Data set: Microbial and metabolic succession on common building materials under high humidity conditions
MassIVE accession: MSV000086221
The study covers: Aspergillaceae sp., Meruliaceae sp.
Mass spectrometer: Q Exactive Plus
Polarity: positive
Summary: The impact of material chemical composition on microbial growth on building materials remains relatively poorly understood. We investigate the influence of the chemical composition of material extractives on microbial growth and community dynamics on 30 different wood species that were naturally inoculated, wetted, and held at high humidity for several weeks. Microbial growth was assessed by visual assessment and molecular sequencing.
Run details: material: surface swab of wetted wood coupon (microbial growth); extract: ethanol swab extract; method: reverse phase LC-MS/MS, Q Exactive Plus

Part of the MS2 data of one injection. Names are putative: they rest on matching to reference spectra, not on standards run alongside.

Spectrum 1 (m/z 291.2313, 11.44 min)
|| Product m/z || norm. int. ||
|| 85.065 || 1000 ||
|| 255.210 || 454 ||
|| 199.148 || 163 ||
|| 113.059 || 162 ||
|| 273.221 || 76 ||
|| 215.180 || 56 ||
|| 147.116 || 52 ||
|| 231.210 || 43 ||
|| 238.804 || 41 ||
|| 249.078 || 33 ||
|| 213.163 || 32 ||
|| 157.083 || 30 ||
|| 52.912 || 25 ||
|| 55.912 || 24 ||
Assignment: C19H31O2+; most likely C19H30O2 as [M+H]+. No structure assigned. Confidence 0.72.
Fragment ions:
- m/z 273.221 C19H29O+ loss of H2O
- m/z 255.210 C19H27+ loss of 2 H2O
- m/z 231.210 C17H27+ loss of C2H4O2
- m/z 215.180 C16H23+ loss of C3H8O2
- m/z 147.116 C11H15+ loss of C8H16O2
- m/z 113.059 C6H9O2+ loss of C13H22
- m/z 85.065 C5H9O+

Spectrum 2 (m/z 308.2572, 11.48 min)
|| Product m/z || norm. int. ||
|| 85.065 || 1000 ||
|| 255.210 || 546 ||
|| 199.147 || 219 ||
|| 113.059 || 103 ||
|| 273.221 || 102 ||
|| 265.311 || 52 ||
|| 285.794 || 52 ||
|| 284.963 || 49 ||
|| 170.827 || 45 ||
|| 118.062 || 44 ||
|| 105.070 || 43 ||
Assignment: C19H34NO2+; most likely C19H30O2 as [M+NH4]+. No structure assigned. Confidence 0.91.
Structure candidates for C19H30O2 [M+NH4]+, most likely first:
- 0.11 Androsterone, CC12CCC3C(CCC4CC(O)CCC43C)C1CCC2=O
- 0.11 3-Hydroxyandrostan-16-one, CC12CCC3C(CCC4CC(O)CCC43C)C1CC(=O)C2
- 0.78 something else
Fragment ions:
- m/z 273.221 C19H29O+ loss of H2O + NH3
- m/z 255.210 C19H27+ loss of 2 H2O + NH3
- m/z 113.059 C6H9O2+ loss of C13H25N
- m/z 105.070 C8H9+
- m/z 85.065 C5H9O+

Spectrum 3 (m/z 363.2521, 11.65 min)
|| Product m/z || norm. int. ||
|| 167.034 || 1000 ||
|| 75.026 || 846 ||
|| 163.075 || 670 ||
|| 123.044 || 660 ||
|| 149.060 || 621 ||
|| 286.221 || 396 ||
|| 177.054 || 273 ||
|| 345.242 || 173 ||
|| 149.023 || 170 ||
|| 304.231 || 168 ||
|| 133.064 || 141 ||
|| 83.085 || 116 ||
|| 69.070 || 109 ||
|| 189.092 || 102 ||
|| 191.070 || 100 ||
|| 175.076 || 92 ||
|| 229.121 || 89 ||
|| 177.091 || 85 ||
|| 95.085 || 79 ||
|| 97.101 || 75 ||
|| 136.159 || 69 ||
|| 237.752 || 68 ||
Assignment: Ion formula C22H35O4+; adduct and structure open. Confidence 1.00.
Structure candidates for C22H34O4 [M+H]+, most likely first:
- 0.13 6,8-dihydroxy-3-tridecyl-3,4-dihydroisochromen-1-one, CCCCCCCCCCCCCC1Cc2cc(O)cc(O)c2C(=O)O1
- 0.09 2,4-Dihydroxy-6-(8-pentadecenyl)benzoic acid, CCCCCCC=CCCCCCCCc1cc(O)cc(O)c1C(=O)O
- 0.78 something else
Fragment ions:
- m/z 345.242 C22H33O3+ loss of H2O
- m/z 191.070 C11H11O3+ loss of C11H24O
- m/z 177.091 C11H13O2+ loss of C11H22O2
- m/z 177.054 C10H9O3+ loss of C12H26O
- m/z 175.076 C11H11O2+ loss of C11H24O2
- m/z 167.034 C8H7O4+ loss of C14H28
- m/z 163.075 C10H11O2+
- m/z 149.060 C9H9O2+
- m/z 149.023 C8H5O3+
- m/z 133.064 C9H9O+
- m/z 123.044 C7H7O2+
- m/z 97.101 C7H13+
- m/z 95.085 C7H11+
- m/z 83.085 C6H11+
- m/z 69.070 C5H9+

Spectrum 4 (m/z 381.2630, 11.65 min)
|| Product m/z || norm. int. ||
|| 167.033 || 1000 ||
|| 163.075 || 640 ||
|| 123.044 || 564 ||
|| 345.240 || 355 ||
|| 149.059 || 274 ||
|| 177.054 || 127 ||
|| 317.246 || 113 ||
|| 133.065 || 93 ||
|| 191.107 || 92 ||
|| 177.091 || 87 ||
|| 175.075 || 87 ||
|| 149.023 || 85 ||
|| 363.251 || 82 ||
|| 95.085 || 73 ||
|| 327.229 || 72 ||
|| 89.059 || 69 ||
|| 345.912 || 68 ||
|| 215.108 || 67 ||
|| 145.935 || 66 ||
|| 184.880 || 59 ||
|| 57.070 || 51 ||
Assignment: Ion formula C22H37O5+; adduct and structure open. Confidence 1.00.
Fragment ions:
- m/z 363.251 C22H35O4+ loss of H2O
- m/z 345.240 C22H33O3+ loss of 2 H2O
- m/z 317.246 C21H33O2+ loss of CH2O2 + H2O
- m/z 191.107 C12H15O2+ loss of C10H22O3
- m/z 177.091 C11H13O2+
- m/z 177.054 C10H9O3+
- m/z 175.075 C11H11O2+
- m/z 167.033 C8H7O4+
- m/z 163.075 C10H11O2+
- m/z 149.059 C9H9O2+
- m/z 149.023 C8H5O3+
- m/z 133.065 C9H9O+
- m/z 123.044 C7H7O2+
- m/z 95.085 C7H11+
- m/z 57.070 C4H9+

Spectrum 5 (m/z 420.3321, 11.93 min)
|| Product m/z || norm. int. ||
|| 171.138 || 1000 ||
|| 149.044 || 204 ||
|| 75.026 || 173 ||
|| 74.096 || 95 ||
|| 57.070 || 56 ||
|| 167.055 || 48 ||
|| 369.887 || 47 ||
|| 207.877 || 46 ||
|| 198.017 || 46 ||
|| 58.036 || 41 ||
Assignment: C22H46NO6+; most likely C22H42O6 as [M+NH4]+. No structure assigned. Confidence 0.92.
Structure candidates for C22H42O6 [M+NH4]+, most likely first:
- 0.22 Triethylene glycol bis(2-ethylhexanoate), CCCCC(CC)C(=O)OCCOCCOCCOC(=O)C(CC)CCCC
- 0.04 2-[2-(2-octanoyloxyethoxy)ethoxy]ethyl octanoate, CCCCCCCC(=O)OCCOCCOCCOC(=O)CCCCCCC
- 0.74 something else
Fragment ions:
- m/z 171.138 C10H19O2+
- m/z 167.055 C5H11O6+
- m/z 149.044 C5H9O5+
- m/z 57.070 C4H9+

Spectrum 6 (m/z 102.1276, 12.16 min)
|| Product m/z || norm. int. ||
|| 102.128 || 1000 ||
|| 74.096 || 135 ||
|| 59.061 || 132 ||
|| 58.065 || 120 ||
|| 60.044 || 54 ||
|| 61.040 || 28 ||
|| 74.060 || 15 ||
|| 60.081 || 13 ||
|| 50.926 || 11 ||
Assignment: C6H16N+; most likely C6H15N as [M+H]+. No structure assigned. Confidence 0.97.
Structure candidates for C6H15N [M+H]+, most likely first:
- 0.35 Triethylamine, CCN(CC)CC
- 0.10 hexylamine, CCCCCCN
- 0.55 something else
Fragment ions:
- m/z 102.128 C6H16N+ precursor
- m/z 74.096 C4H12N+ loss of C2H4
- m/z 60.081 C3H10N+ loss of C3H6
- m/z 58.065 C3H8N+ loss of C3H8

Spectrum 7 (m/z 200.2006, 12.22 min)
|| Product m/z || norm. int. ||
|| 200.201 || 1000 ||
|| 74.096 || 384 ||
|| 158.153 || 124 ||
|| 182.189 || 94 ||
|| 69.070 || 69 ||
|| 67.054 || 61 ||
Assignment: C12H26NO+; most likely C12H25NO as [M+H]+. No structure assigned. Confidence 0.88.
Structure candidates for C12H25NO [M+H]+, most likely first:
- 0.28 N,N-diethyloctanamide, CCCCCCCC(=O)N(CC)CC
- 0.72 something else
Fragment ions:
- m/z 200.201 C12H26NO+ precursor
- m/z 182.189 C12H24N+ loss of H2O
- m/z 158.153 C9H20NO+ loss of C3H6
- m/z 74.096 C4H12N+ loss of C8H14O
- m/z 69.070 C5H9+ loss of C7H17NO
- m/z 67.054 C5H7+ loss of C7H19NO

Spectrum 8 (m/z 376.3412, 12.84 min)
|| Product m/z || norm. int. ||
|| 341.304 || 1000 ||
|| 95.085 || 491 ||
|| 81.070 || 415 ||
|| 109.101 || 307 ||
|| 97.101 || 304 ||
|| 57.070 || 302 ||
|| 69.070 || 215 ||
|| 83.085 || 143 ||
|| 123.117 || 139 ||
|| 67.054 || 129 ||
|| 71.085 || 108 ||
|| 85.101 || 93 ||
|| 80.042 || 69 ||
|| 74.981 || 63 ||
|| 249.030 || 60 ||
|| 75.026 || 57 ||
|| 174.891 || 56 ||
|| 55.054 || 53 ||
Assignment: Level 3: C21H42O4 | [M+NH4]+ | MG 18:0 or isomer. The spectrum gives chain length, not branching or attachment site.
Fragment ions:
- m/z 341.304 C21H41O3+ loss of H2O + NH3
- m/z 123.117 C9H15+
- m/z 109.101 C8H13+
- m/z 97.101 C7H13+
- m/z 95.085 C7H11+
- m/z 85.101 C6H13+
- m/z 83.085 C6H11+
- m/z 81.070 C6H9+
- m/z 71.085 C5H11+

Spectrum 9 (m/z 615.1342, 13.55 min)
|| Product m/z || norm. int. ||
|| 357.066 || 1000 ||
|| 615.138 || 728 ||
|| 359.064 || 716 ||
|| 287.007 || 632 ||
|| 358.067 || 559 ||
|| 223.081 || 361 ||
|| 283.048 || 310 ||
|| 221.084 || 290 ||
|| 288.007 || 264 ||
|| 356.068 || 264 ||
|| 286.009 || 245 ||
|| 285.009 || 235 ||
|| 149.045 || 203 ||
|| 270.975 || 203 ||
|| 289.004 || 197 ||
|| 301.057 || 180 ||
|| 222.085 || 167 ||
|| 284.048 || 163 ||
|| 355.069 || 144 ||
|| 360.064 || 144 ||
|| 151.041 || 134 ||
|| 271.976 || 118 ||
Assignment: Unknown.

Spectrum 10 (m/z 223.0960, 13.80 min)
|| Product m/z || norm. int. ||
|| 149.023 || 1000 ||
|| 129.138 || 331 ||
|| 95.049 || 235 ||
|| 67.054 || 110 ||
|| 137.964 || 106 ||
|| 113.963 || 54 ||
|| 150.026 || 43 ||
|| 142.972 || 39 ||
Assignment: Diethyl phthalate, CCOC(=O)c1ccccc1C(=O)OCC or a close isomer (C12H14O4, [M+H]+). Confidence 0.95.
Structure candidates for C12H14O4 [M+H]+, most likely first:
- 0.48 Diethyl phthalate, CCOC(=O)c1ccccc1C(=O)OCC
- 0.52 something else
Fragment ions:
- m/z 149.023 C8H5O3+ loss of C4H10O
- m/z 95.049 C6H7O+ loss of C6H8O3
- m/z 67.054 C5H7+ loss of C7H8O4

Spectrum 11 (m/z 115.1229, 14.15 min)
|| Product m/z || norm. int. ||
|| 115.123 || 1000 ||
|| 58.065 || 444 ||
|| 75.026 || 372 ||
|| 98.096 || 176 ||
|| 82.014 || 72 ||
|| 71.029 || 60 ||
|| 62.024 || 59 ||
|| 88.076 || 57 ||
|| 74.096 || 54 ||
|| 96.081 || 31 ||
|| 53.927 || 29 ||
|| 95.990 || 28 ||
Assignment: Ion formula C6H15N2+; adduct and structure open. Confidence 1.00.
Fragment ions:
- m/z 115.123 C6H15N2+ precursor
- m/z 98.096 C6H12N+ loss of NH3
- m/z 74.096 C4H12N+ loss of C2H3N
- m/z 58.065 C3H8N+ loss of C3H7N
